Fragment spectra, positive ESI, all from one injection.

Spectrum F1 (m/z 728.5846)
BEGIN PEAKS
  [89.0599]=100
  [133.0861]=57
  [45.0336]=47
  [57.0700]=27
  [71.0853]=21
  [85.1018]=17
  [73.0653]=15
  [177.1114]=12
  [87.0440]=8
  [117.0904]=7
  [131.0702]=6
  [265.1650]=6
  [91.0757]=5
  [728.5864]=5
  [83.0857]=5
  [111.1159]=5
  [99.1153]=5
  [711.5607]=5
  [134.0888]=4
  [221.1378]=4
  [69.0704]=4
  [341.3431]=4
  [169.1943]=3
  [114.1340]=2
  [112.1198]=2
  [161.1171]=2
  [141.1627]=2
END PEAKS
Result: Likely formula C38H78O11 ([M+NH4]+, ion C38H82NO11+). RT 15.8 min.
Fragment ions: 728.5864 = C38H82NO11+ (precursor) | 711.5607 = C38H79O11+ (loss of NH3) | 265.1650 = C12H25O6+ | 131.0702 = C6H11O3+ | 117.0904 = C6H13O2+ | 91.0757 = C4H11O2+ | 87.0440 = C4H7O2+ | 85.1018 = C6H13+ | 83.0857 = C6H11+ | 73.0653 = C4H9O+ | 71.0853 = C5H11+ | 69.0704 = C5H9+ | 57.0700 = C4H9+ | 45.0336 = C2H5O+
Structure candidates for C38H78O11 [M+NH4]+, most likely first: CCCCCCCCCCCCCCCCCCOCCOCCOCCOCCOCCOCCOCCOCCOCCOCCO: 0.43 | other: 0.57

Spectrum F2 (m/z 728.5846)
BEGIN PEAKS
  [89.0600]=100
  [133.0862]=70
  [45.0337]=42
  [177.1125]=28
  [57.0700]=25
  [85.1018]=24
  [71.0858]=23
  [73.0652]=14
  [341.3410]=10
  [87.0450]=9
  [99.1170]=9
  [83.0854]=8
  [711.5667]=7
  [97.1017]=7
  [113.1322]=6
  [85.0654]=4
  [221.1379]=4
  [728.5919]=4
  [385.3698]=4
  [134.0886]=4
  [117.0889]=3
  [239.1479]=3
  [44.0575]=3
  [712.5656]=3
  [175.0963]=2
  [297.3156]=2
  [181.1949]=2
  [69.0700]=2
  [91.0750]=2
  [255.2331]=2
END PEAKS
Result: Likely formula C38H78O11 ([M+NH4]+, ion C38H82NO11+). RT 15.8 min.
Fragment ions: 728.5919 = C38H82NO11+ (precursor) | 341.3410 = C22H45O2+ | 113.1322 = C8H17+ | 99.1170 = C7H15+ | 97.1017 = C7H13+ | 87.0450 = C4H7O2+ | 85.1018 = C6H13+ | 85.0654 = C5H9O+ | 83.0854 = C6H11+ | 73.0652 = C4H9O+ | 71.0858 = C5H11+ | 57.0700 = C4H9+ | 45.0337 = C2H5O+
Structure candidates for C38H78O11 [M+NH4]+, most likely first: CCCCCCCCCCCCCCCCCCOCCOCCOCCOCCOCCOCCOCCOCCOCCOCCO: 0.43 | other: 0.57

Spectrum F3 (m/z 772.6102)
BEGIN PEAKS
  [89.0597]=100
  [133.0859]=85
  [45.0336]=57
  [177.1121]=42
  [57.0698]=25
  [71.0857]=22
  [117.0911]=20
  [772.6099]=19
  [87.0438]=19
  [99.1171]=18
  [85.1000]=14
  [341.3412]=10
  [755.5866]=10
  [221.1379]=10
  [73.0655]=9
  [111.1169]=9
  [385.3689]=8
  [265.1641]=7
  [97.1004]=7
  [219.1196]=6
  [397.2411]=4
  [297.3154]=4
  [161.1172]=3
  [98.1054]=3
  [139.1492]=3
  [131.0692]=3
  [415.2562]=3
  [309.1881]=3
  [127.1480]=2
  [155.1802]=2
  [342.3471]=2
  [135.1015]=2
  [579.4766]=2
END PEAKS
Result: Likely formula C40H82O12 ([M+NH4]+, ion C40H86NO12+). Class: Organooxygen compounds. RT 15.7 min.
Fragment ions: 772.6099 = C40H86NO12+ (precursor) | 755.5866 = C40H83O12+ (loss of NH3) | 385.3689 = C24H49O3+ | 341.3412 = C22H45O2+ | 265.1641 = C12H25O6+ | 221.1379 = C10H21O5+ | 177.1121 = C8H17O4+ | 133.0859 = C6H13O3+ | 117.0911 = C6H13O2+ | 111.1169 = C8H15+ | 99.1171 = C7H15+ | 97.1004 = C7H13+ | 89.0597 = C4H9O2+ | 87.0438 = C4H7O2+ | 73.0655 = C4H9O+ | 71.0857 = C5H11+ | 57.0698 = C4H9+ | 45.0336 = C2H5O+
Structure candidates for C40H82O12 [M+NH4]+, most likely first: CCCCCCCCCCCCCCCCCCOCCOCCOCCOCCOCCOCCOCCOCCOCCOCCOCCO: 0.51 | other: 0.49

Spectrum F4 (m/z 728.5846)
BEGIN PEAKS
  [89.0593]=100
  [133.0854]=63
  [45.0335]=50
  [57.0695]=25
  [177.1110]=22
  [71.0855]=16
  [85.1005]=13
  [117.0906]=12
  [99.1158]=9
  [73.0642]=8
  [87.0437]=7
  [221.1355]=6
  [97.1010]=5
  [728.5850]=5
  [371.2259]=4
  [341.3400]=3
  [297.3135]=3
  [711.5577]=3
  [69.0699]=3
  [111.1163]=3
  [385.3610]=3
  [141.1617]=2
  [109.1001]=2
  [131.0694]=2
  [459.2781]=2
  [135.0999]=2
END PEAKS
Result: Likely formula C38H78O11 ([M+NH4]+, ion C38H82NO11+). Class: Organooxygen compounds. RT 15.8 min.
Fragment ions: 728.5850 = C38H82NO11+ (precursor) | 117.0906 = C6H13O2+ | 97.1010 = C7H13+ | 87.0437 = C4H7O2+ | 85.1005 = C6H13+ | 73.0642 = C4H9O+ | 71.0855 = C5H11+ | 57.0695 = C4H9+ | 45.0335 = C2H5O+
Structure candidates for C38H78O11 [M+NH4]+, most likely first: CCCCCCCCCCCCCCCCCCOCCOCCOCCOCCOCCOCCOCCOCCOCCOCCO: 0.43 | other: 0.57

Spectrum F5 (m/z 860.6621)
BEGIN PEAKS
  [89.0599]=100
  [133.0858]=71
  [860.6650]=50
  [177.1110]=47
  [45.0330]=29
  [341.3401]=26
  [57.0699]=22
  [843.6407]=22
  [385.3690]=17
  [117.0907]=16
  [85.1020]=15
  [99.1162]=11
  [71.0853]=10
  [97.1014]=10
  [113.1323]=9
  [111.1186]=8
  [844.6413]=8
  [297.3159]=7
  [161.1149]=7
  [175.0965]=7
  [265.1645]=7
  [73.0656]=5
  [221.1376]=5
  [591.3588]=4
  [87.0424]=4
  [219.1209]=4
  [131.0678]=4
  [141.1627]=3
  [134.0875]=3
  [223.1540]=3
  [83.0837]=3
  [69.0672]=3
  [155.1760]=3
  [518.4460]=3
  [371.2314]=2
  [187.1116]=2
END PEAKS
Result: Likely formula C44H90O14 ([M+NH4]+, ion C44H94NO14+). Class: Organooxygen compounds. RT 15.6 min.
Fragment ions: 860.6650 = C44H94NO14+ (precursor) | 843.6407 = C44H91O14+ (loss of NH3) | 591.3588 = C26H55O14+ | 385.3690 = C24H49O3+ | 341.3401 = C22H45O2+ | 297.3159 = C20H41O+ | 265.1645 = C12H25O6+ | 221.1376 = C10H21O5+ | 175.0965 = C8H15O4+ | 133.0858 = C6H13O3+ | 117.0907 = C6H13O2+ | 113.1323 = C8H17+ | 99.1162 = C7H15+ | 97.1014 = C7H13+ | 89.0599 = C4H9O2+ | 85.1020 = C6H13+ | 73.0656 = C4H9O+ | 71.0853 = C5H11+ | 57.0699 = C4H9+ | 45.0330 = C2H5O+
Structure candidates for C44H90O14 [M+NH4]+, most likely first: CCCCCCCCCCCCCCCCCCOCCOCCOCCOCCOCCOCCOCCOCCOCCOCCOCCOCCOCCO: 0.11 | other: 0.89

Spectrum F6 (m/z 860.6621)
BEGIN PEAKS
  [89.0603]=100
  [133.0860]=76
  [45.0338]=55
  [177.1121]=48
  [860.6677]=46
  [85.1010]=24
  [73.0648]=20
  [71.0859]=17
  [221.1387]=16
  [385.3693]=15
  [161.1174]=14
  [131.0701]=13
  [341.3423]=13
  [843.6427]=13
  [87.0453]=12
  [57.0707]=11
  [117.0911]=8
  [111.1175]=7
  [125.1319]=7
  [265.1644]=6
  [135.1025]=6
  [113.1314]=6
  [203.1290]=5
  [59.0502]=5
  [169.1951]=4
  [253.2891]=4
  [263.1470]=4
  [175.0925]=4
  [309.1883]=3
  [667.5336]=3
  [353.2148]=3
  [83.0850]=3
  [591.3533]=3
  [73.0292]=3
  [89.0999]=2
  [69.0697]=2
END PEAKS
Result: Likely formula C44H90O14 ([M+NH4]+, ion C44H94NO14+). Class: Organooxygen compounds. RT 15.6 min.
Fragment ions: 860.6677 = C44H94NO14+ (precursor) | 843.6427 = C44H91O14+ (loss of NH3) | 385.3693 = C24H49O3+ | 341.3423 = C22H45O2+ | 265.1644 = C12H25O6+ | 221.1387 = C10H21O5+ | 177.1121 = C8H17O4+ | 161.1174 = C8H17O3+ | 135.1025 = C6H15O3+ | 133.0860 = C6H13O3+ | 131.0701 = C6H11O3+ | 125.1319 = C9H17+ | 117.0911 = C6H13O2+ | 111.1175 = C8H15+ | 89.0603 = C4H9O2+ | 85.1010 = C6H13+ | 73.0648 = C4H9O+ | 71.0859 = C5H11+ | 59.0502 = C3H7O+ | 57.0707 = C4H9+ | 45.0338 = C2H5O+
Structure candidates for C44H90O14 [M+NH4]+, most likely first: CCCCCCCCCCCCCCCCCCOCCOCCOCCOCCOCCOCCOCCOCCOCCOCCOCCOCCOCCO: 0.11 | other: 0.89

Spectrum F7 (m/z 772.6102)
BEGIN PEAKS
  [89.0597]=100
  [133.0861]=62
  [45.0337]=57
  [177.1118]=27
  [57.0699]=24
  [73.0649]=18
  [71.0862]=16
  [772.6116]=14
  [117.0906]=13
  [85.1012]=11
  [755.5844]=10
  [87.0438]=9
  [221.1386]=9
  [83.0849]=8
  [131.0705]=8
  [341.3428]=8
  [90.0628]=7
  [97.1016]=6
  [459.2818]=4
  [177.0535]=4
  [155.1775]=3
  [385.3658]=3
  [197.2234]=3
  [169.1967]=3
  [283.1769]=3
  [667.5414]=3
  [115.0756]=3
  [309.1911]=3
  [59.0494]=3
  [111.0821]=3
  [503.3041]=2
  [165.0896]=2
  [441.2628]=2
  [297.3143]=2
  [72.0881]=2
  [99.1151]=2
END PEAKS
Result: Likely formula C40H82O12 ([M+NH4]+, ion C40H86NO12+). Class: Organooxygen compounds. RT 15.7 min.
Fragment ions: 772.6116 = C40H86NO12+ (precursor) | 341.3428 = C22H45O2+ | 221.1386 = C10H21O5+ | 177.1118 = C8H17O4+ | 133.0861 = C6H13O3+ | 131.0705 = C6H11O3+ | 117.0906 = C6H13O2+ | 97.1016 = C7H13+ | 89.0597 = C4H9O2+ | 87.0438 = C4H7O2+ | 85.1012 = C6H13+ | 83.0849 = C6H11+ | 73.0649 = C4H9O+ | 71.0862 = C5H11+ | 57.0699 = C4H9+ | 45.0337 = C2H5O+
Structure candidates for C40H82O12 [M+NH4]+, most likely first: CCCCCCCCCCCCCCCCCCOCCOCCOCCOCCOCCOCCOCCOCCOCCOCCOCCO: 0.51 | other: 0.49

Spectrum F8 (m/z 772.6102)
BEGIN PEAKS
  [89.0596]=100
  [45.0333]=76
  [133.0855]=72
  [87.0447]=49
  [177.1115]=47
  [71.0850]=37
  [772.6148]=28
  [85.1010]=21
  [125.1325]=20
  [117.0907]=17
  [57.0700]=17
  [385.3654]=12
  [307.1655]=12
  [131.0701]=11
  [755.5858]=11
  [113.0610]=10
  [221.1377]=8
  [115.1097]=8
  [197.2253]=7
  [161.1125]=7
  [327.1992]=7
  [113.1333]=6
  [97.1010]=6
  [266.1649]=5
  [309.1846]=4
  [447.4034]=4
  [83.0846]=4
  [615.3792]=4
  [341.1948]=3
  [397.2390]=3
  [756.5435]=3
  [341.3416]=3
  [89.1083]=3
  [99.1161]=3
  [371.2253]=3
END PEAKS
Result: Likely formula C40H82O12 ([M+NH4]+, ion C40H86NO12+). Class: Organooxygen compounds. RT 15.7 min.
Fragment ions: 772.6148 = C40H86NO12+ (precursor) | 755.5858 = C40H83O12+ (loss of NH3) | 447.4034 = C26H55O5+ | 309.1846 = C21H25O2+ | 221.1377 = C10H21O5+ | 177.1115 = C8H17O4+ | 133.0855 = C6H13O3+ | 131.0701 = C6H11O3+ | 125.1325 = C9H17+ | 117.0907 = C6H13O2+ | 113.1333 = C8H17+ | 97.1010 = C7H13+ | 89.0596 = C4H9O2+ | 87.0447 = C4H7O2+ | 85.1010 = C6H13+ | 71.0850 = C5H11+ | 57.0700 = C4H9+ | 45.0333 = C2H5O+
Structure candidates for C40H82O12 [M+NH4]+, most likely first: CCCCCCCCCCCCCCCCCCOCCOCCOCCOCCOCCOCCOCCOCCOCCOCCOCCO: 0.51 | other: 0.49

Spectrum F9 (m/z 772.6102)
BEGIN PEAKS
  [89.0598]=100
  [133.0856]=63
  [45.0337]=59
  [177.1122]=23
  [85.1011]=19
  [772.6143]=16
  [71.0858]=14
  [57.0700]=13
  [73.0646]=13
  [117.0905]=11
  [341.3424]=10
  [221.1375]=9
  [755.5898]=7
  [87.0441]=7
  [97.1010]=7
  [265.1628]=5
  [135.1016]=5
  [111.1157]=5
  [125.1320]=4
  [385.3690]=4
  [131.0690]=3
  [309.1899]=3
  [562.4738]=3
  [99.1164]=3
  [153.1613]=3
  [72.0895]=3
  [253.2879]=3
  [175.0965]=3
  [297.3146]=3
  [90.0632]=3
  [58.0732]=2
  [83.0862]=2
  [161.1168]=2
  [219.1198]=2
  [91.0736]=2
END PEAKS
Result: Likely formula C40H82O12 ([M+NH4]+, ion C40H86NO12+). Class: Organooxygen compounds. RT 15.7 min.
Fragment ions: 772.6143 = C40H86NO12+ (precursor) | 755.5898 = C40H83O12+ (loss of NH3) | 385.3690 = C24H49O3+ | 341.3424 = C22H45O2+ | 221.1375 = C10H21O5+ | 177.1122 = C8H17O4+ | 135.1016 = C6H15O3+ | 133.0856 = C6H13O3+ | 125.1320 = C9H17+ | 117.0905 = C6H13O2+ | 97.1010 = C7H13+ | 89.0598 = C4H9O2+ | 87.0441 = C4H7O2+ | 85.1011 = C6H13+ | 73.0646 = C4H9O+ | 71.0858 = C5H11+ | 57.0700 = C4H9+ | 45.0337 = C2H5O+
Structure candidates for C40H82O12 [M+NH4]+, most likely first: CCCCCCCCCCCCCCCCCCOCCOCCOCCOCCOCCOCCOCCOCCOCCOCCOCCO: 0.51 | other: 0.49

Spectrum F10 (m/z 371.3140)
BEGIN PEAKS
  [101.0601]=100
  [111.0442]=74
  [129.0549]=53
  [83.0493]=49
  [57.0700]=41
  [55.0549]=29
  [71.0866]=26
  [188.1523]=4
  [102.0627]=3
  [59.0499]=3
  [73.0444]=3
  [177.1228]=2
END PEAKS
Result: Likely formula C22H42O4 ([M+H]+, ion C22H43O4+). Class: Fatty Acyls. RT 15.5 min.
Fragment ions: 129.0549 = C6H9O3+ | 111.0442 = C6H7O2+ | 101.0601 = C5H9O2+ | 83.0493 = C5H7O+ | 57.0700 = C4H9+ | 55.0549 = C4H7+
Structure candidates for C22H42O4 [M+H]+, most likely first: Di(2-ethylhexyl) adipate, CCCCC(CC)COC(=O)CCCCC(=O)OCC(CC)CCCC: 0.30 | Dioctyl adipate, CCCCCCCCOC(=O)CCCCC(=O)OCCCCCCCC: 0.30 | bis(6-methylheptyl) hexanedioate, CC(C)CCCCCOC(=O)CCCCC(=O)OCCCCCC(C)C: 0.03 | other: 0.37

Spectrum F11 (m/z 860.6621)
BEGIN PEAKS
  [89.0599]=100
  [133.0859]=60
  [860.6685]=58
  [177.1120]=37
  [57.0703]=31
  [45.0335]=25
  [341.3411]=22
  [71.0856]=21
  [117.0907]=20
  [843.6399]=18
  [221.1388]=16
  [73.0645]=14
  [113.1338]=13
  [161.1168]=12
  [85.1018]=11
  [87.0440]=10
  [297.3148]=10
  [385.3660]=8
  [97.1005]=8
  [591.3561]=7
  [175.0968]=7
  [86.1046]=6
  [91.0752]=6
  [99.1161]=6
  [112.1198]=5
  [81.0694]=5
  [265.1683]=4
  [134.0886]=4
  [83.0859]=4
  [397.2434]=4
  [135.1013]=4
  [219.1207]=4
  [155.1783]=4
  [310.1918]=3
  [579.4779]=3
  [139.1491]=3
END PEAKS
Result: Likely formula C44H90O14 ([M+NH4]+, ion C44H94NO14+). Class: Organooxygen compounds. RT 15.6 min.
Fragment ions: 860.6685 = C44H94NO14+ (precursor) | 843.6399 = C44H91O14+ (loss of NH3) | 397.2434 = C18H37O9+ | 341.3411 = C22H45O2+ | 297.3148 = C20H41O+ | 221.1388 = C10H21O5+ | 177.1120 = C8H17O4+ | 175.0968 = C8H15O4+ | 161.1168 = C8H17O3+ | 133.0859 = C6H13O3+ | 117.0907 = C6H13O2+ | 99.1161 = C7H15+ | 97.1005 = C7H13+ | 91.0752 = C4H11O2+ | 89.0599 = C4H9O2+ | 87.0440 = C4H7O2+ | 85.1018 = C6H13+ | 83.0859 = C6H11+ | 81.0694 = C6H9+ | 73.0645 = C4H9O+ | 71.0856 = C5H11+ | 57.0703 = C4H9+ | 45.0335 = C2H5O+
Structure candidates for C44H90O14 [M+NH4]+, most likely first: CCCCCCCCCCCCCCCCCCOCCOCCOCCOCCOCCOCCOCCOCCOCCOCCOCCOCCOCCO: 0.11 | other: 0.89

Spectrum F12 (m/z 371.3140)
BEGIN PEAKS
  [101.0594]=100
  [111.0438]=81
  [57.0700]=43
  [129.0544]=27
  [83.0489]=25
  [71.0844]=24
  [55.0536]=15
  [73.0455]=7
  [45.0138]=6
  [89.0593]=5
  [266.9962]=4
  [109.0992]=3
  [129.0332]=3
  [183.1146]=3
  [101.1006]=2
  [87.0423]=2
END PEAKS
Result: Likely formula C22H42O4 ([M+H]+, ion C22H43O4+). Class: Fatty Acyls. RT 15.6 min.
Fragment ions: 129.0544 = C6H9O3+ | 111.0438 = C6H7O2+ | 101.0594 = C5H9O2+ | 83.0489 = C5H7O+ | 57.0700 = C4H9+ | 55.0536 = C4H7+
Structure candidates for C22H42O4 [M+H]+, most likely first: Di(2-ethylhexyl) adipate, CCCCC(CC)COC(=O)CCCCC(=O)OCC(CC)CCCC: 0.30 | Dioctyl adipate, CCCCCCCCOC(=O)CCCCC(=O)OCCCCCCCC: 0.30 | bis(6-methylheptyl) hexanedioate, CC(C)CCCCCOC(=O)CCCCC(=O)OCCCCCC(C)C: 0.03 | other: 0.37

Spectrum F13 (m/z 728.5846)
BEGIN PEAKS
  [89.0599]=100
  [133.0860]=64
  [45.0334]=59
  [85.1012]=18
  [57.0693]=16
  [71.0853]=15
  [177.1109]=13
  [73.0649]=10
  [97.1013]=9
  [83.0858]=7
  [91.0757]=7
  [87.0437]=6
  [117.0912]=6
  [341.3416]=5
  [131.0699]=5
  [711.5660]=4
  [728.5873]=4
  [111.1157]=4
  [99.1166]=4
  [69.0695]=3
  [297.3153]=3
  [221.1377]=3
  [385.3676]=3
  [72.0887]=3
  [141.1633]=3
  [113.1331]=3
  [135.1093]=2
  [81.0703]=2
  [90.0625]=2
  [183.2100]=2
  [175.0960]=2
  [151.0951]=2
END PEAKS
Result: Likely formula C38H78O11 ([M+NH4]+, ion C38H82NO11+). RT 15.8 min.
Fragment ions: 728.5873 = C38H82NO11+ (precursor) | 341.3416 = C22H45O2+ | 131.0699 = C6H11O3+ | 117.0912 = C6H13O2+ | 97.1013 = C7H13+ | 91.0757 = C4H11O2+ | 87.0437 = C4H7O2+ | 85.1012 = C6H13+ | 83.0858 = C6H11+ | 73.0649 = C4H9O+ | 71.0853 = C5H11+ | 57.0693 = C4H9+ | 45.0334 = C2H5O+
Structure candidates for C38H78O11 [M+NH4]+, most likely first: CCCCCCCCCCCCCCCCCCOCCOCCOCCOCCOCCOCCOCCOCCOCCOCCO: 0.43 | other: 0.57

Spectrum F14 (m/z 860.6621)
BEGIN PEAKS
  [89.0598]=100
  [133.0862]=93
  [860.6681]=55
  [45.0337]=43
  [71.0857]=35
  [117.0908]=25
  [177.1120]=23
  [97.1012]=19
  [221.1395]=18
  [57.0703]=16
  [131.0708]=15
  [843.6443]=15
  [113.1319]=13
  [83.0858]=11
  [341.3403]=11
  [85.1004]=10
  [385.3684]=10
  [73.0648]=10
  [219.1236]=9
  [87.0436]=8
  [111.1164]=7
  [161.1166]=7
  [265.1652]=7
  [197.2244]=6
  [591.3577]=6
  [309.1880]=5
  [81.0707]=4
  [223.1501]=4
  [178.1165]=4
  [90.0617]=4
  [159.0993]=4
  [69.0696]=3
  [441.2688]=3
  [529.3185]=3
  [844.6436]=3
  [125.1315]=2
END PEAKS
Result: Likely formula C44H90O14 ([M+NH4]+, ion C44H94NO14+). Class: Organooxygen compounds. RT 15.6 min.
Fragment ions: 860.6681 = C44H94NO14+ (precursor) | 843.6443 = C44H91O14+ (loss of NH3) | 591.3577 = C26H55O14+ | 385.3684 = C24H49O3+ | 341.3403 = C22H45O2+ | 265.1652 = C12H25O6+ | 221.1395 = C10H21O5+ | 219.1236 = C10H19O5+ | 177.1120 = C8H17O4+ | 161.1166 = C8H17O3+ | 133.0862 = C6H13O3+ | 131.0708 = C6H11O3+ | 117.0908 = C6H13O2+ | 113.1319 = C8H17+ | 111.1164 = C8H15+ | 97.1012 = C7H13+ | 89.0598 = C4H9O2+ | 87.0436 = C4H7O2+ | 85.1004 = C6H13+ | 83.0858 = C6H11+ | 81.0707 = C6H9+ | 73.0648 = C4H9O+ | 71.0857 = C5H11+ | 57.0703 = C4H9+ | 45.0337 = C2H5O+
Structure candidates for C44H90O14 [M+NH4]+, most likely first: CCCCCCCCCCCCCCCCCCOCCOCCOCCOCCOCCOCCOCCOCCOCCOCCOCCOCCOCCO: 0.11 | other: 0.89

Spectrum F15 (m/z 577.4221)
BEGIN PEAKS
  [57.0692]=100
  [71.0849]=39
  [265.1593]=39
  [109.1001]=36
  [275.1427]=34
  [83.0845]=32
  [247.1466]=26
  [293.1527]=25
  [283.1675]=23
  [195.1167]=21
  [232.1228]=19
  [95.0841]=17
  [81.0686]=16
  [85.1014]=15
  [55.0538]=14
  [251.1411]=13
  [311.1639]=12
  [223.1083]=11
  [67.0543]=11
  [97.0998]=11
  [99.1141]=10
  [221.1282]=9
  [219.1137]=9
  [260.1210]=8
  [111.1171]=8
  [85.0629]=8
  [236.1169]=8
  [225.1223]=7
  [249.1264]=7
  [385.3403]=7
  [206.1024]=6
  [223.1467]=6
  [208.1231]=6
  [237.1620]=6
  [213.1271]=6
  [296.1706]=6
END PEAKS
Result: Ion formula C38H57O4+; adduct and structure open. RT 15.9 min.
Fragment ions: 311.1639 = C20H23O3+ | 293.1527 = C20H21O2+ | 275.1427 = C20H19O+ | 265.1593 = C19H21O+ | 249.1264 = C18H17O+ | 213.1271 = C15H17O+ | 195.1167 = C15H15+ | 111.1171 = C8H15+ | 85.1014 = C6H13+ | 71.0849 = C5H11+ | 67.0543 = C5H7+ | 57.0692 = C4H9+ | 55.0538 = C4H7+

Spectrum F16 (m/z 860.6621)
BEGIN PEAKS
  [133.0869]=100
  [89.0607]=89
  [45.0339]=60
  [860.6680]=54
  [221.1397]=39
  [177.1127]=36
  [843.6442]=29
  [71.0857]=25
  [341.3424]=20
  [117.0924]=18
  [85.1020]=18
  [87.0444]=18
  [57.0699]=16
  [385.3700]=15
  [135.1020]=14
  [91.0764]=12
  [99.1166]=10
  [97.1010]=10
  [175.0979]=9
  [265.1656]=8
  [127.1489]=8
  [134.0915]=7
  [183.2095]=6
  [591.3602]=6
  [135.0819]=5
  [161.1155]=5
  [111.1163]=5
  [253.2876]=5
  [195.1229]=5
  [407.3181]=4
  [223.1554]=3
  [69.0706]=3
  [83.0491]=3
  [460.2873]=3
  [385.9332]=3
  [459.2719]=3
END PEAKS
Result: Likely formula C44H90O14 ([M+NH4]+, ion C44H94NO14+). Class: Organooxygen compounds. RT 15.6 min.
Fragment ions: 860.6680 = C44H94NO14+ (precursor) | 843.6442 = C44H91O14+ (loss of NH3) | 591.3602 = C26H55O14+ | 385.3700 = C27H47N+• | 341.3424 = C22H45O2+ | 265.1656 = C12H25O6+ | 195.1229 = C8H19O5+ | 177.1127 = C8H17O4+ | 135.1020 = C6H15O3+ | 133.0869 = C6H13O3+ | 127.1489 = C9H19+ | 111.1163 = C8H15+ | 99.1166 = C7H15+ | 97.1010 = C7H13+ | 89.0607 = C4H9O2+ | 87.0444 = C4H7O2+ | 85.1020 = C6H13+ | 71.0857 = C5H11+ | 57.0699 = C4H9+ | 45.0339 = C2H5O+
Structure candidates for C44H90O14 [M+NH4]+, most likely first: CCCCCCCCCCCCCCCCCCOCCOCCOCCOCCOCCOCCOCCOCCOCCOCCOCCOCCOCCO: 0.11 | other: 0.89

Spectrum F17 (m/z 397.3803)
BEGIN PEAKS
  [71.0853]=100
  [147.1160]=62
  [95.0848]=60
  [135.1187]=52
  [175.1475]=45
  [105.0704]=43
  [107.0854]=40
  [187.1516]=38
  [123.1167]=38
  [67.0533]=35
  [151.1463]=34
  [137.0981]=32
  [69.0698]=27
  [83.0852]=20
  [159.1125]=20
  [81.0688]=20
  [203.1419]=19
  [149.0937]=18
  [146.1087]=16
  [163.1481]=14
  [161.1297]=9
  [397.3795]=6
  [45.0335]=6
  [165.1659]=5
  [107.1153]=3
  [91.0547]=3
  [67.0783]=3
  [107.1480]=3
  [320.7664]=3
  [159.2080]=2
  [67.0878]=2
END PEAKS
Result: Ion formula C29H49+; adduct and structure open. Class: Steroids and steroid derivatives. RT 15.8 min.
Fragment ions: 397.3795 = C29H49+ (precursor) | 175.1475 = C13H19+ | 163.1481 = C12H19+ | 147.1160 = C11H15+ | 146.1087 = C11H14+• | 123.1167 = C9H15+ | 107.0854 = C8H11+ | 105.0704 = C8H9+ | 95.0848 = C7H11+ | 83.0852 = C6H11+ | 71.0853 = C5H11+ | 69.0698 = C5H9+ | 67.0533 = C5H7+

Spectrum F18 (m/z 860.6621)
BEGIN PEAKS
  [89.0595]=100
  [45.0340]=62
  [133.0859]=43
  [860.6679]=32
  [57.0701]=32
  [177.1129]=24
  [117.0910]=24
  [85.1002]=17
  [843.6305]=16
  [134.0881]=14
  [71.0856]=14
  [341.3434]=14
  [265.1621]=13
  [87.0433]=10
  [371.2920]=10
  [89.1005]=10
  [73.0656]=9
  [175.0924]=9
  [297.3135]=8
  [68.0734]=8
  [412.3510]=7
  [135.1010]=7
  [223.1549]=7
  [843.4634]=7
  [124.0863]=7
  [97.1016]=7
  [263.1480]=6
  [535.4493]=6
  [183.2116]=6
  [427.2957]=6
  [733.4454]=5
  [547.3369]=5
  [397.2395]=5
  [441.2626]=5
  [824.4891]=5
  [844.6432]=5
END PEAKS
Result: Likely formula C44H90O14 ([M+NH4]+, ion C44H94NO14+). Class: Organooxygen compounds. RT 15.7 min.
Fragment ions: 860.6679 = C44H94NO14+ (precursor) | 441.2626 = C27H37O5+ | 263.1480 = C12H23O6+ | 223.1549 = C10H23O5+ | 183.2116 = C13H27+ | 177.1129 = C8H17O4+ | 135.1010 = C6H15O3+ | 133.0859 = C6H13O3+ | 117.0910 = C6H13O2+ | 97.1016 = C7H13+ | 89.0595 = C4H9O2+ | 87.0433 = C4H7O2+ | 73.0656 = C4H9O+ | 71.0856 = C5H11+ | 57.0701 = C4H9+ | 45.0340 = C2H5O+
Structure candidates for C44H90O14 [M+NH4]+, most likely first: CCCCCCCCCCCCCCCCCCOCCOCCOCCOCCOCCOCCOCCOCCOCCOCCOCCOCCOCCO: 0.11 | other: 0.89

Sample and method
Organism or sample type: Sandwithia guyanensis
Instrument: 6520 Quadrupole Time-of-Flight LC/MS
Preparation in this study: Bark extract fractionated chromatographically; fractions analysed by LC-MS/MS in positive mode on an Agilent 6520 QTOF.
Fraction: F13
Material: bark
Title: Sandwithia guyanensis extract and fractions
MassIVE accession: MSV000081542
